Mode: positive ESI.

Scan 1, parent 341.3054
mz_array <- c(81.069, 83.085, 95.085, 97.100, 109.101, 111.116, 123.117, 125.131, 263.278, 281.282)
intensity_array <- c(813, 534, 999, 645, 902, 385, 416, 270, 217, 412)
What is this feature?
Fragment formulas: 123.117 C9H15+, 109.101 C8H13+, 97.100 C7H13+, 95.085 C7H11+, 83.085 C6H11+, 81.069 C6H9+. Composition C21H41O3+; not identified further. Elutes at 446 s.

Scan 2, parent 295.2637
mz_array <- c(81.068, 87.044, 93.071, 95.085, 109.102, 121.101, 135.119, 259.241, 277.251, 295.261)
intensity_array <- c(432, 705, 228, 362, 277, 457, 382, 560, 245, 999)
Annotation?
Peaks explained: 259.241 C19H31+, 121.101 C9H13+, 87.044 C4H7O2+. Composition C19H35O2+; not identified further. Elutes at 370 s.

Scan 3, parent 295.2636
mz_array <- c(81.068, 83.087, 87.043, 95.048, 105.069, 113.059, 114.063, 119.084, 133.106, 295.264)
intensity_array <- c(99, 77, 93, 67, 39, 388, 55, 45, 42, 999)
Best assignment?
Assigned ions: 113.059 C6H9O2+, 105.069 C8H9+, 87.043 C4H7O2+, 83.087 C6H11+. Composition C19H35O2+; not identified further. Elutes at 404 s.

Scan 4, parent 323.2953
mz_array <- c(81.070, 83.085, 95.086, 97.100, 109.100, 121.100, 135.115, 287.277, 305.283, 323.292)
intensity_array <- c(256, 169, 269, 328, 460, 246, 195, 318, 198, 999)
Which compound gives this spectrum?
Peaks explained: 109.100 C8H13+, 97.100 C7H13+, 95.086 C7H11+, 81.070 C6H9+. Composition C21H39O2+; not identified further. Elutes at 423 s.

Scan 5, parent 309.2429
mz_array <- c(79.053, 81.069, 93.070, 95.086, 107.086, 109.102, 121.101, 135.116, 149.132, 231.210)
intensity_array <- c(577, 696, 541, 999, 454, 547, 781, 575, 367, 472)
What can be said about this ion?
Peaks explained: 135.116 C10H15+, 121.101 C9H13+, 109.102 C8H13+, 95.086 C7H11+, 81.069 C6H9+, 79.053 C6H7+. Composition C19H33O3+; not identified further. Elutes at 398 s.

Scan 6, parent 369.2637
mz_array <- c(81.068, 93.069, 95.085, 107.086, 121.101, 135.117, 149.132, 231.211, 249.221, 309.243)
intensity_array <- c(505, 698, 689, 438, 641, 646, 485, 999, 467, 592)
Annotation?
Main product ions: 231.211 C17H27+, 135.117 C10H15+, 95.085 C7H11+, 93.069 C7H9+. Likely formula C21H36O5 ([M+H]+, ion C21H37O5+). Elutes at 398 s.
Possible structures for C21H36O5 [M+H]+ (probability): 0.14 1,4r-diacetoxy-2r-hydroxy-n-heptadec-16-yne, C#CCCCCCCCCCCCC(CC(O)COC(C)=O)OC(C)=O | 0.86 something else

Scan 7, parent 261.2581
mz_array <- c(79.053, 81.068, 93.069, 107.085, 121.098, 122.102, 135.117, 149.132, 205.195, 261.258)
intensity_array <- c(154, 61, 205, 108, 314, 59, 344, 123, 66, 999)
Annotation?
Composition C19H33+; not identified further. Elutes at 396 s.

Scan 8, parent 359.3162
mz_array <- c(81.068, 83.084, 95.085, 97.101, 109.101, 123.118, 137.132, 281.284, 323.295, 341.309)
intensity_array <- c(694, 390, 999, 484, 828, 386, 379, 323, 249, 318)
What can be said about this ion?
Likely formula C21H42O4 ([M+H]+, ion C21H43O4+). Class: Fatty Acyls. Elutes at 446 s.
Possible structures for C21H42O4 [M+H]+ (probability): 0.15 CCCCCCCCCCCCCCCC(O)CC(O)COC(C)=O (in silico) | 0.85 something else

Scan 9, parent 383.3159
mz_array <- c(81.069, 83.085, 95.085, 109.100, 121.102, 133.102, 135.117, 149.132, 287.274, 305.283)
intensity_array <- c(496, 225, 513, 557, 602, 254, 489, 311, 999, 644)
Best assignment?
Fragments: 305.283 C21H37O+, 287.274 C21H35+, 121.102 C9H13+, 109.100 C8H13+, 95.085 C7H11+, 81.069 C6H9+. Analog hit: Avocadene 1-acetate | C=CCCCCCCCCCCCC(O)CC(O)COC(C)=O | [M+H]+ | delta +54.0470 | +C4H6. So [M+H]+ of C23H42O4. The formula is firmer than the structure. Elutes at 427 s.

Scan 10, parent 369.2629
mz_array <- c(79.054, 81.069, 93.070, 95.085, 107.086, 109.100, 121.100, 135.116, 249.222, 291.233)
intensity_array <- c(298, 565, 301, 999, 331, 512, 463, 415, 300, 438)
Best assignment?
Assigned ions: 121.100 C9H13+, 109.100 C8H13+, 95.085 C7H11+, 81.069 C6H9+. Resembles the [M+H-H2O]+ spectrum of Avocadene 1-acetate (C=CCCCCCCCCCCCC(O)CC(O)COC(C)=O, m/z 311.2581); the precursor differs by +C2H2O2. That gives C21H37O5+. The formula is firmer than the structure. Elutes at 372 s.

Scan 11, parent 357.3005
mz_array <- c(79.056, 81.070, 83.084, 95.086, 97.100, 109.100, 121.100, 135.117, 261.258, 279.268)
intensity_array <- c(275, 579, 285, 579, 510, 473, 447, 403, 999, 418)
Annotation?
Fragment formulas: 261.258 C19H33+, 81.070 C6H9+. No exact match. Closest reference: Avocadene 2-acetate, C=CCCCCCCCCCCCC(O)CC(CO)OC(C)=O ([M+H]+ 329.2686), shifted by +28.0313 (+C2H4). Ion C21H41O4+, neutral C21H40O4. Treat the relationship as a lead only. Elutes at 421 s.

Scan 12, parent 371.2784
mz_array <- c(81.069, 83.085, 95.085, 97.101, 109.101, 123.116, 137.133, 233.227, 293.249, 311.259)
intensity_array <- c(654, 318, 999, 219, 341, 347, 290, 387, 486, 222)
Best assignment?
Fragment formulas: 293.249 C19H33O2+, 233.227 C17H29+, 95.085 C7H11+, 81.069 C6H9+. Level 3: related to the [M+H]+ ion of Avocadene 2-acetate, C=CCCCCCCCCCCCC(O)CC(CO)OC(C)=O, with +C2H2O (+42.0106 Da). Formula C21H38O5, [M+H]+. Probably an acetyl group added; the site is not known. Treat the relationship as a lead only. Elutes at 414 s.

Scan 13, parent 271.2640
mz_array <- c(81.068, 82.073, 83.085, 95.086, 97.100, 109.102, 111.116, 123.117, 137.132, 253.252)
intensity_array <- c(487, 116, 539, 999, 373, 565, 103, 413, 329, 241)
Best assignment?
Main product ions: 123.117 C9H15+, 109.102 C8H13+, 95.086 C7H11+, 83.085 C6H11+. Composition C17H35O2+; not identified further. Elutes at 368 s.

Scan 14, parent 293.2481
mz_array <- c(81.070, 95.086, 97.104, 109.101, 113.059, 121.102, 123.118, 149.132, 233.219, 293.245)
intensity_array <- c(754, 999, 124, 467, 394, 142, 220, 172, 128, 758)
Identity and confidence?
Fragment formulas: 109.101 C8H13+, 95.086 C7H11+, 81.070 C6H9+. Composition C19H33O2+; not identified further. Elutes at 379 s.

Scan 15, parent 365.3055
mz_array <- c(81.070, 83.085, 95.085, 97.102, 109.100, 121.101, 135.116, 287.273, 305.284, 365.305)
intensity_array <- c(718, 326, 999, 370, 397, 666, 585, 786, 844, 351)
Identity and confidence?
Peaks explained: 305.284 C21H37O+, 287.273 C21H35+, 95.085 C7H11+, 81.070 C6H9+. Composition C23H41O3+; not identified further. Elutes at 426 s.

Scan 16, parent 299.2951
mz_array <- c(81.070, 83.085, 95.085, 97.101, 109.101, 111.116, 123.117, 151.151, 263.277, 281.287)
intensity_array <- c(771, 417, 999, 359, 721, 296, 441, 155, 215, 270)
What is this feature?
Composition C19H39O2+; not identified further. Elutes at 410 s.

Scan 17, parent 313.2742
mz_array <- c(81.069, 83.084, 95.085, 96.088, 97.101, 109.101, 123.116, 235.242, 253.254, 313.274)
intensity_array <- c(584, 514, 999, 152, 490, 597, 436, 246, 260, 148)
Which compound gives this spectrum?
Fragments: 109.101 C8H13+, 97.101 C7H13+, 95.085 C7H11+, 81.069 C6H9+. Composition C19H37O3+; not identified further. Class: Fatty Acyls. Elutes at 406 s.

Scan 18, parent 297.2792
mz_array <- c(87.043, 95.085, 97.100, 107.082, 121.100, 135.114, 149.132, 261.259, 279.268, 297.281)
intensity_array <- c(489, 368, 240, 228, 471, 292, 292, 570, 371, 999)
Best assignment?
Main product ions: 261.259 C19H33+, 87.043 C4H7O2+. Likely formula C19H36O2 ([M+H]+, ion C19H37O2+). Elutes at 394 s.

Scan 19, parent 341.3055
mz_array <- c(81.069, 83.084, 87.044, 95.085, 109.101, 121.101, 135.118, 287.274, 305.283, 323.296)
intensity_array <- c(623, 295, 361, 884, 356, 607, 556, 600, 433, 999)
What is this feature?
Main product ions: 323.296 C21H39O2+, 287.274 C21H35+, 135.118 C10H15+, 121.101 C9H13+, 95.085 C7H11+, 81.069 C6H9+. Likely formula C21H40O3 ([M+H]+, ion C21H41O3+). Elutes at 392 s.
Possible structures for C21H40O3 [M+H]+ (probability): 0.27 henicosa-12,15-diene-1,2,4-triol, CCCCCC=CCC=CCCCCCCCC(O)CC(O)CO | 0.05 henicosa-12,15-diene-1,2,3-triol, CCCCCC=CCC=CCCCCCCCCC(O)C(O)CO | 0.68 something else

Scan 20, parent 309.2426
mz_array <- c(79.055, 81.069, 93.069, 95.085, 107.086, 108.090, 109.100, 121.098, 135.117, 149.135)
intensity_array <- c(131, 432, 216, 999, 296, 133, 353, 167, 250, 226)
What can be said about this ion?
Fragments: 109.100 C8H13+, 107.086 C8H11+, 95.085 C7H11+, 81.069 C6H9+. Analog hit: Avocadene 2-acetate | C=CCCCCCCCCCCCC(O)CC(CO)OC(C)=O | [M+H-H2O]+ | delta -2.0157 | -H2. That gives C19H33O3+. Treat the relationship as a lead only. Elutes at 373 s.

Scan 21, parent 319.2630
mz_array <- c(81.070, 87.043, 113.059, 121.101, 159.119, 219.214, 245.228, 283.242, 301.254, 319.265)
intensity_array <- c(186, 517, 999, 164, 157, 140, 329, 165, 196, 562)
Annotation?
Fragment formulas: 301.254 C21H33O+, 283.242 C21H31+, 121.101 C9H13+, 113.059 C6H9O2+, 87.043 C4H7O2+, 81.070 C6H9+. Composition C21H35O2+; not identified further. Elutes at 387 s.

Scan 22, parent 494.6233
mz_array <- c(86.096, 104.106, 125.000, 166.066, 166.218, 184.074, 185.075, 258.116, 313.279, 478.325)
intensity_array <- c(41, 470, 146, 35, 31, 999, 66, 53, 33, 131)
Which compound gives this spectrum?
No annotation. Elutes at 376 s.

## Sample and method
Source: Homo sapiens
MS platform: impact
Material: feces
Extract: ethanol-water (9:1)
Method: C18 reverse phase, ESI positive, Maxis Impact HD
Clinical group: healthy
Time: day 6
Data set: Malawi Legume Study
